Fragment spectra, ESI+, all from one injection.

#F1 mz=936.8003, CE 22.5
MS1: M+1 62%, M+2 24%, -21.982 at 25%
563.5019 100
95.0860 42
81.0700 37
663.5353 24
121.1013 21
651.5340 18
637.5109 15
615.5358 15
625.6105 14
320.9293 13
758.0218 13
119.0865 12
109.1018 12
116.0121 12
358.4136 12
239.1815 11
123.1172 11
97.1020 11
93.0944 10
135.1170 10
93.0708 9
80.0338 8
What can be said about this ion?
triacylglycerol; TG 57:7; C60H102O6; [M+NH4]+. Only the total of carbons and double bonds is known. Retention 14.0 min.
Peaks: 80.0338: CH6NO3+; 81.0700: C6H9+; 93.0708: C7H9+; 95.0860: C7H11+; 97.1020: C7H13+; 109.1018: C8H13+; 119.0865: C9H11+; 121.1013: C9H13+; 123.1172: C9H15+; 135.1170: C10H15+; 563.5019: C36H67O4+; 615.5358: C40H71O4+; 625.6105: C40H81O4+; 651.5340: C43H71O4+; 663.5353: C44H71O4+

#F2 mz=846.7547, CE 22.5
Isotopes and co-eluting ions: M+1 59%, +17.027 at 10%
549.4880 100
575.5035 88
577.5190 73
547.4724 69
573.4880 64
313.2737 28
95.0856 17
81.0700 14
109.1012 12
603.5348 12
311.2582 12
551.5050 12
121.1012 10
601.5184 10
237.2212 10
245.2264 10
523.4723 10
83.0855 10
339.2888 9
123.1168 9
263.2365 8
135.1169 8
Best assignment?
Lipid: TG 50:3 (C53H96O6, [M+NH4]+). Retention 14.0 min.
Peaks: 81.0700: C6H9+; 83.0855: C6H11+; 95.0856: C7H11+; 109.1012: C8H13+; 121.1012: C9H13+; 123.1168: C9H15+; 135.1169: C10H15+; 237.2212: C16H29O+; 245.2264: C18H29+; 263.2365: C18H31O+; 311.2582: C19H35O3+; 313.2737: C19H37O3+; 339.2888: C21H39O3+; 523.4723: C33H63O4+; 547.4724: C35H63O4+; 549.4880: C35H65O4+; 551.5050: C35H67O4+; 573.4880: C37H65O4+; 575.5035: C37H67O4+; 577.5190: C37H69O4+; 601.5184: C39H69O4+; 603.5348: C39H71O4+

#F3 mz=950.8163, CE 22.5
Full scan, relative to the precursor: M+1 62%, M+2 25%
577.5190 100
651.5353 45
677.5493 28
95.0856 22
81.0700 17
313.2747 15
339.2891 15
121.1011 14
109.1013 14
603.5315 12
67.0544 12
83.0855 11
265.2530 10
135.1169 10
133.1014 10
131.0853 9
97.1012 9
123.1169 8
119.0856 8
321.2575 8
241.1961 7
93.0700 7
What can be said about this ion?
triacylglycerol; TG 58:7; C61H104O6; [M+NH4]+. Only the total of carbons and double bonds is known. Retention 14.3 min.
Peaks: 67.0544: C5H7+; 81.0700: C6H9+; 83.0855: C6H11+; 93.0700: C7H9+; 95.0856: C7H11+; 97.1012: C7H13+; 109.1013: C8H13+; 119.0856: C9H11+; 121.1011: C9H13+; 123.1169: C9H15+; 131.0853: C10H11+; 133.1014: C10H13+; 135.1169: C10H15+; 241.1961: C18H25+; 265.2530: C18H33O+; 313.2747: C19H37O3+; 321.2575: C24H33+; 339.2891: C21H39O3+; 577.5190: C37H69O4+; 603.5315: C39H71O4+; 651.5353: C43H71O4+; 677.5493: C45H73O4+

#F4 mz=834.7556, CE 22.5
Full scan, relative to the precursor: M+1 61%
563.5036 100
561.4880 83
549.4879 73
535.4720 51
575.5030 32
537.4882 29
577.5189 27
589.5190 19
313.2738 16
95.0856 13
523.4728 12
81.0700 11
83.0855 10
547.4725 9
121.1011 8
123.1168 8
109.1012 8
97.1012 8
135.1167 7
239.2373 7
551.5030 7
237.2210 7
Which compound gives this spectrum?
Level 3: TG 49:2 | C52H96O6 | [M+NH4]+. Retention 14.1 min.
Peaks: 81.0700: C6H9+; 83.0855: C6H11+; 95.0856: C7H11+; 97.1012: C7H13+; 109.1012: C8H13+; 121.1011: C9H13+; 123.1168: C9H15+; 135.1167: C10H15+; 237.2210: C16H29O+; 239.2373: C16H31O+; 313.2738: C19H37O3+; 523.4728: C33H63O4+; 535.4720: C34H63O4+; 537.4882: C34H65O4+; 547.4725: C35H63O4+; 549.4879: C35H65O4+; 551.5030: C35H67O4+; 561.4880: C36H65O4+; 563.5036: C36H67O4+; 575.5030: C37H67O4+; 577.5189: C37H69O4+; 589.5190: C38H69O4+

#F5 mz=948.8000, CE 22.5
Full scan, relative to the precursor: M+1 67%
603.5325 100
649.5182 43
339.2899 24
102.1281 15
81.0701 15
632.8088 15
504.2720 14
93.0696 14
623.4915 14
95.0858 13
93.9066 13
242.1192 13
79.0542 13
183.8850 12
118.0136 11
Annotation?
Ion formula C61H106NO6+; adduct and structure open. Class: Glycerolipids. Retention 14.1 min.
Peaks: 79.0542: C6H7+; 81.0701: C6H9+; 93.0696: C7H9+; 95.0858: C7H11+; 339.2899: C21H39O3+; 603.5325: C39H71O4+; 623.4915: C40H65NO4+•; 649.5182: C43H69O4+

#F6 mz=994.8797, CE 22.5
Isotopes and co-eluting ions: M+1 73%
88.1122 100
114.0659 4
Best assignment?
Unassigned. Retention 14.1 min.

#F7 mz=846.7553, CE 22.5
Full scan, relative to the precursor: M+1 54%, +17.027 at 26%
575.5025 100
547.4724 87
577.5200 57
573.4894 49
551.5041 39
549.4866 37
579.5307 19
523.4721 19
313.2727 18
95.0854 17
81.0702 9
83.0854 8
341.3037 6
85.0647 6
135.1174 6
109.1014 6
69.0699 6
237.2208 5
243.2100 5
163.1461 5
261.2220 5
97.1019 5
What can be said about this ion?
triacylglycerol; TG 50:3; C53H96O6; [M+NH4]+. Retention 14.2 min.
Peaks: 69.0699: C5H9+; 81.0702: C6H9+; 83.0854: C6H11+; 85.0647: C5H9O+; 95.0854: C7H11+; 97.1019: C7H13+; 109.1014: C8H13+; 135.1174: C10H15+; 237.2208: C16H29O+; 243.2100: C18H27+; 261.2220: C18H29O+; 313.2727: C19H37O3+; 341.3037: C21H41O3+; 523.4721: C33H63O4+; 547.4724: C35H63O4+; 549.4866: C35H65O4+; 551.5041: C35H67O4+; 573.4894: C37H65O4+; 575.5025: C37H67O4+; 577.5200: C37H69O4+

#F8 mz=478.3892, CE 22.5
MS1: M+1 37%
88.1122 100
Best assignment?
Ion formula C29H52NO4+; adduct and structure open. Retention 14.1 min.
Peaks: 88.1122: C5H14N+

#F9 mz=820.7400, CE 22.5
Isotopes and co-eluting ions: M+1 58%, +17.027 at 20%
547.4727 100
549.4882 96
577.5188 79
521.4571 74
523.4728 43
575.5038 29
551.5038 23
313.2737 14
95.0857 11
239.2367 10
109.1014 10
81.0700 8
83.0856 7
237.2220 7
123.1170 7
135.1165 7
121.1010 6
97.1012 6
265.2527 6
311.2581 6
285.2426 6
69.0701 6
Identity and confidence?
Level 3: TG 48:2 | C51H94O6 | [M+NH4]+. Sum composition; the individual chains are not resolved. Retention 14.0 min.
Peaks: 69.0701: C5H9+; 81.0700: C6H9+; 83.0856: C6H11+; 95.0857: C7H11+; 97.1012: C7H13+; 109.1014: C8H13+; 121.1010: C9H13+; 123.1170: C9H15+; 135.1165: C10H15+; 237.2220: C16H29O+; 239.2367: C16H31O+; 265.2527: C18H33O+; 285.2426: C17H33O3+; 311.2581: C19H35O3+; 313.2737: C19H37O3+; 521.4571: C33H61O4+; 523.4728: C33H63O4+; 547.4727: C35H63O4+; 549.4882: C35H65O4+; 551.5038: C35H67O4+; 575.5038: C37H67O4+; 577.5188: C37H69O4+

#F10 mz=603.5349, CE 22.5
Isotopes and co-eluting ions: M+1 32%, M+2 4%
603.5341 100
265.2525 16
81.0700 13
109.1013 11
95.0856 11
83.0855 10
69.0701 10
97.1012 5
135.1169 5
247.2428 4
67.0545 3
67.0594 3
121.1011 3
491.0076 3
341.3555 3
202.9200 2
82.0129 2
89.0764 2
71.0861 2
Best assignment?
Ion formula C39H71O4+; adduct and structure open. Class: Glycerolipids. Retention 14.2 min.
Peaks: 67.0545: C5H7+; 69.0701: C5H9+; 71.0861: C5H11+; 81.0700: C6H9+; 83.0855: C6H11+; 95.0856: C7H11+; 97.1012: C7H13+; 109.1013: C8H13+; 121.1011: C9H13+; 135.1169: C10H15+; 247.2428: C18H31+; 265.2525: C18H33O+; 603.5341: C39H71O4+ precursor

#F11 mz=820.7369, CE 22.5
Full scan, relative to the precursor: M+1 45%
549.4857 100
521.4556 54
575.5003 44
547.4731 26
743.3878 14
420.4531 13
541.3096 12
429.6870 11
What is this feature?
Lipid: TG 48:2 (C51H94O6, [M+NH4]+). Retention 14.3 min.
Peaks: 521.4556: C33H61O4+; 547.4731: C35H63O4+; 549.4857: C35H65O4+; 575.5003: C37H67O4+

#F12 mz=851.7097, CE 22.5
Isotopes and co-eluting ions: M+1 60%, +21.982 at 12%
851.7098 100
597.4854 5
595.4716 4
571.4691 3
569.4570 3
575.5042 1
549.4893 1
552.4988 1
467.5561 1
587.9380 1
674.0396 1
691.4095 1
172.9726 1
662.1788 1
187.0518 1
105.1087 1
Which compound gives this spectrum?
Likely formula C53H96O6 ([M+Na]+, ion C53H96NaO6+). Class: Glycerolipids. Retention 14.0 min.
Peaks: 549.4893: C35H65O4+; 595.4716: C37H64NaO4+; 851.7098: C53H96NaO6+ precursor

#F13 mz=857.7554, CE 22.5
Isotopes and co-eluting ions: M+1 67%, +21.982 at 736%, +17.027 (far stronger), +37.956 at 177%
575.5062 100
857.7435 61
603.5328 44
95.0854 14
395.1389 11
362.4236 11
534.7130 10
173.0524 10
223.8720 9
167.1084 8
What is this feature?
No annotation. Retention 14.2 min.

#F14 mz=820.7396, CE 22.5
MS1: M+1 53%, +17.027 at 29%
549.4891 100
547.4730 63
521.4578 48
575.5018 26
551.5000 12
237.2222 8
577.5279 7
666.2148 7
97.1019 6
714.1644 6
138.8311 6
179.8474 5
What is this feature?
[M+NH4]+ of TG 48:2, C51H94O6 (rule-based lipid annotation). Only the total of carbons and double bonds is known. Retention 14.2 min.
Peaks: 97.1019: C7H13+; 237.2222: C16H29O+; 521.4578: C33H61O4+; 547.4730: C35H63O4+; 549.4891: C35H65O4+; 575.5018: C37H67O4+

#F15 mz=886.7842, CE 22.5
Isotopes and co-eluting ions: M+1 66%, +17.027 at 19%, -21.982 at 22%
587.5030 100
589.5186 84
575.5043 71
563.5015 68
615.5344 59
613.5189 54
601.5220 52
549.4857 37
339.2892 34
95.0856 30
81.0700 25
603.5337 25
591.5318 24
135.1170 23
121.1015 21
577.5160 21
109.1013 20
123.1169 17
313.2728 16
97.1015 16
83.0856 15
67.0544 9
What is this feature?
triacylglycerol; TG 53:4; C56H100O6; [M+NH4]+. Retention 14.2 min.
Peaks: 67.0544: C5H7+; 81.0700: C6H9+; 83.0856: C6H11+; 95.0856: C7H11+; 97.1015: C7H13+; 109.1013: C8H13+; 121.1015: C9H13+; 123.1169: C9H15+; 135.1170: C10H15+; 313.2728: C19H37O3+; 339.2892: C21H39O3+; 549.4857: C35H65O4+; 563.5015: C36H67O4+; 575.5043: C37H67O4+; 577.5160: C37H69O4+; 587.5030: C38H67O4+; 589.5186: C38H69O4+; 591.5318: C38H71O4+; 601.5220: C39H69O4+; 603.5337: C39H71O4+; 613.5189: C40H69O4+; 615.5344: C40H71O4+

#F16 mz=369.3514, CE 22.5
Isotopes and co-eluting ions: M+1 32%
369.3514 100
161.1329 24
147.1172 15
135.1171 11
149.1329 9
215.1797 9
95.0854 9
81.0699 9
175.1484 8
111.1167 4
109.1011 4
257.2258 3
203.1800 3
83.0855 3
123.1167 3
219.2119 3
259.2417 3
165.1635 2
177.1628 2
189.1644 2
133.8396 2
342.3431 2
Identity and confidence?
Ion formula C27H45+; adduct and structure open. Retention 14.2 min.
Peaks: 81.0699: C6H9+; 83.0855: C6H11+; 95.0854: C7H11+; 109.1011: C8H13+; 111.1167: C8H15+; 123.1167: C9H15+; 135.1171: C10H15+; 147.1172: C11H15+; 149.1329: C11H17+; 161.1329: C12H17+; 165.1635: C12H21+; 175.1484: C13H19+ (C14H26 lost); 177.1628: C13H21+ (C14H24 lost); 189.1644: C14H21+ (C13H24 lost); 203.1800: C15H23+ (C12H22 lost); 215.1797: C16H23+ (C11H22 lost); 219.2119: C16H27+ (C11H18 lost); 257.2258: C19H29+ (C8H16 lost); 259.2417: C19H31+ (C8H14 lost); 369.3514: C27H45+ precursor

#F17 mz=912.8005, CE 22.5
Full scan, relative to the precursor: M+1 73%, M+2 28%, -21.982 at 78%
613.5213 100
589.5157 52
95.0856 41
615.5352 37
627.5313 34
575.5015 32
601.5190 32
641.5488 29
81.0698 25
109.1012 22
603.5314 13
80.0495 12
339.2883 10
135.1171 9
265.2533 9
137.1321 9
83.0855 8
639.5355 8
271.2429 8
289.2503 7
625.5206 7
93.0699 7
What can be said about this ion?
Level 3: TG 55:5 | C58H102O6 | [M+NH4]+. Sum composition; the individual chains are not resolved. Retention 14.2 min.
Peaks: 80.0495: C5H6N+; 81.0698: C6H9+; 83.0855: C6H11+; 93.0699: C7H9+; 95.0856: C7H11+; 109.1012: C8H13+; 135.1171: C10H15+; 137.1321: C10H17+; 265.2533: C18H33O+; 271.2429: C20H31+; 339.2883: C21H39O3+; 575.5015: C37H67O4+; 589.5157: C38H69O4+; 601.5190: C39H69O4+; 603.5314: C39H71O4+; 613.5213: C40H69O4+; 615.5352: C40H71O4+; 625.5206: C41H69O4+; 627.5313: C41H71O4+; 639.5355: C42H71O4+; 641.5488: C42H73O4+

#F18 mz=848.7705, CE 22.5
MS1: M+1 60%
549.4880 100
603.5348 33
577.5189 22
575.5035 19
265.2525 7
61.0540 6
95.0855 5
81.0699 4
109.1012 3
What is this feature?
Lipid: TG 50:2 (C53H98O6, [M+NH4]+). Retention 14.2 min.
Peaks: 95.0855: C7H11+; 265.2525: C18H33O+; 549.4880: C35H65O4+; 575.5035: C37H67O4+; 577.5189: C37H69O4+; 603.5348: C39H71O4+

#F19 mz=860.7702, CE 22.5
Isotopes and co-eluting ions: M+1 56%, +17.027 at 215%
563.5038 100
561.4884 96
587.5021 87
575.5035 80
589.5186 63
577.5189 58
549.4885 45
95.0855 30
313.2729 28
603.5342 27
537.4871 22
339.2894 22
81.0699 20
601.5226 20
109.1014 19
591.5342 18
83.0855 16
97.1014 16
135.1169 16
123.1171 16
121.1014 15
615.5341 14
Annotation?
Level 3: TG 51:3 | C54H98O6 | [M+NH4]+. Sum composition; the individual chains are not resolved. Retention 14.2 min.
Peaks: 81.0699: C6H9+; 83.0855: C6H11+; 95.0855: C7H11+; 97.1014: C7H13+; 109.1014: C8H13+; 121.1014: C9H13+; 123.1171: C9H15+; 135.1169: C10H15+; 313.2729: C19H37O3+; 339.2894: C21H39O3+; 537.4871: C34H65O4+; 549.4885: C35H65O4+; 561.4884: C36H65O4+; 563.5038: C36H67O4+; 575.5035: C37H67O4+; 577.5189: C37H69O4+; 587.5021: C38H67O4+; 589.5186: C38H69O4+; 591.5342: C38H71O4+; 601.5226: C39H69O4+; 603.5342: C39H71O4+; 615.5341: C40H71O4+

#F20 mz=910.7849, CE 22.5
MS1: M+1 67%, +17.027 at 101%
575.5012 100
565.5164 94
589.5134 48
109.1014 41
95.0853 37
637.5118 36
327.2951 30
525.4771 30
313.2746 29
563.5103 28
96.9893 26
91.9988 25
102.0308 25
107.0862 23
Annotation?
Ion formula C58H104NO6+; adduct and structure open. Class: Glycerolipids. Retention 14.1 min.
Peaks: 95.0853: C7H11+; 107.0862: C8H11+; 109.1014: C8H13+; 313.2746: C19H37O3+; 565.5164: C36H69O4+; 575.5012: C37H67O4+

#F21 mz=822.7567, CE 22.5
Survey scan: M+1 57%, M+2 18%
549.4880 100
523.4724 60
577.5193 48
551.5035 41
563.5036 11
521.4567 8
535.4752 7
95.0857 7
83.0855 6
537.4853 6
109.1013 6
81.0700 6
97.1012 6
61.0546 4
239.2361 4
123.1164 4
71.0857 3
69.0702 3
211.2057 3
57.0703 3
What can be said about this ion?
triacylglycerol; TG 48:1; C51H96O6; [M+NH4]+. Only the total of carbons and double bonds is known. Retention 14.2 min.
Peaks: 81.0700: C6H9+; 83.0855: C6H11+; 95.0857: C7H11+; 97.1012: C7H13+; 109.1013: C8H13+; 521.4567: C33H61O4+; 523.4724: C33H63O4+; 535.4752: C34H63O4+; 537.4853: C34H65O4+; 549.4880: C35H65O4+; 551.5035: C35H67O4+; 563.5036: C36H67O4+; 577.5193: C37H69O4+

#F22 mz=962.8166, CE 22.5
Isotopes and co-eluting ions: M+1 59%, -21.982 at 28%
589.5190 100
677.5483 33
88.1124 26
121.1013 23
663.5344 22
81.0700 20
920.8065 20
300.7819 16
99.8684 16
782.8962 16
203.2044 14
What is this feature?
Ion formula C62H108NO6+; adduct and structure open. Class: Glycerolipids. Retention 14.1 min.
Peaks: 81.0700: C6H9+; 121.1013: C9H13+; 589.5190: C38H69O4+; 663.5344: C44H71O4+; 677.5483: C45H73O4+; 920.8065: C60H106NO5+ (C2H2O lost)

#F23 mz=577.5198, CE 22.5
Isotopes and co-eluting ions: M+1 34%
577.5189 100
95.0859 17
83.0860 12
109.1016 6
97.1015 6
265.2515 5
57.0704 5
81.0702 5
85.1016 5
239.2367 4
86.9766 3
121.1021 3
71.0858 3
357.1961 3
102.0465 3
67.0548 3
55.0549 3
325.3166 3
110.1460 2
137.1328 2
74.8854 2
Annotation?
Ion formula C37H69O4+; adduct and structure open. Class: Glycerolipids. Retention 14.3 min.
Peaks: 55.0549: C4H7+; 57.0704: C4H9+; 67.0548: C5H7+; 71.0858: C5H11+; 81.0702: C6H9+; 83.0860: C6H11+; 85.1016: C6H13+; 95.0859: C7H11+; 97.1015: C7H13+; 102.0465: C8H6+•; 109.1016: C8H13+; 121.1021: C9H13+; 137.1328: C10H17+; 239.2367: C16H31O+; 265.2515: C18H33O+; 577.5189: C37H69O4+ precursor

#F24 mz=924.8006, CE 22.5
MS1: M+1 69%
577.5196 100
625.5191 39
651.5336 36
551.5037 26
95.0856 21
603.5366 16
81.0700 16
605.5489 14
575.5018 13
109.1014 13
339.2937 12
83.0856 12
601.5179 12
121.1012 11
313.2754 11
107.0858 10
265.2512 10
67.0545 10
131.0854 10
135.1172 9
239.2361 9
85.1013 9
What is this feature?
triacylglycerol; TG 56:6; C59H102O6; [M+NH4]+. Retention 14.3 min.
Peaks: 67.0545: C5H7+; 81.0700: C6H9+; 83.0856: C6H11+; 85.1013: C6H13+; 95.0856: C7H11+; 107.0858: C8H11+; 109.1014: C8H13+; 121.1012: C9H13+; 131.0854: C10H11+; 135.1172: C10H15+; 239.2361: C16H31O+; 265.2512: C18H33O+; 313.2754: C19H37O3+; 339.2937: C24H37N+•; 551.5037: C35H67O4+; 575.5018: C37H67O4+; 577.5196: C37H69O4+; 601.5179: C39H69O4+; 603.5366: C39H71O4+; 605.5489: C39H73O4+; 625.5191: C41H69O4+; 651.5336: C43H71O4+

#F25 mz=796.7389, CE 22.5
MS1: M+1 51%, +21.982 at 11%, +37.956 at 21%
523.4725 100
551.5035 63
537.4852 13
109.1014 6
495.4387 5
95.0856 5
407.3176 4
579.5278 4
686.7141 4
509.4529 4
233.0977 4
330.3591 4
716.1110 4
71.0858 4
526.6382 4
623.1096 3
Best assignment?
Lipid: TG 46:0 (C49H94O6, [M+NH4]+). Sum composition; the individual chains are not resolved. Retention 14.1 min.
Peaks: 95.0856: C7H11+; 109.1014: C8H13+; 407.3176: C25H43O4+; 495.4387: C31H59O4+; 523.4725: C33H63O4+; 537.4852: C34H65O4+; 551.5035: C35H67O4+; 686.7141: C47H92NO+ (C2H6O5 lost)

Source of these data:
Source: Homo sapiens
Acquired on: Thermo Q Exactive Orbitrap
Time: 24 h
Strain: HepG2
Method: Reversed phase; Acquity CSH C18 (100 x 2.1mm, 1.7um)
Treatment: untreated control
Material: HepG2 cells
This injection: variable: Control
Project: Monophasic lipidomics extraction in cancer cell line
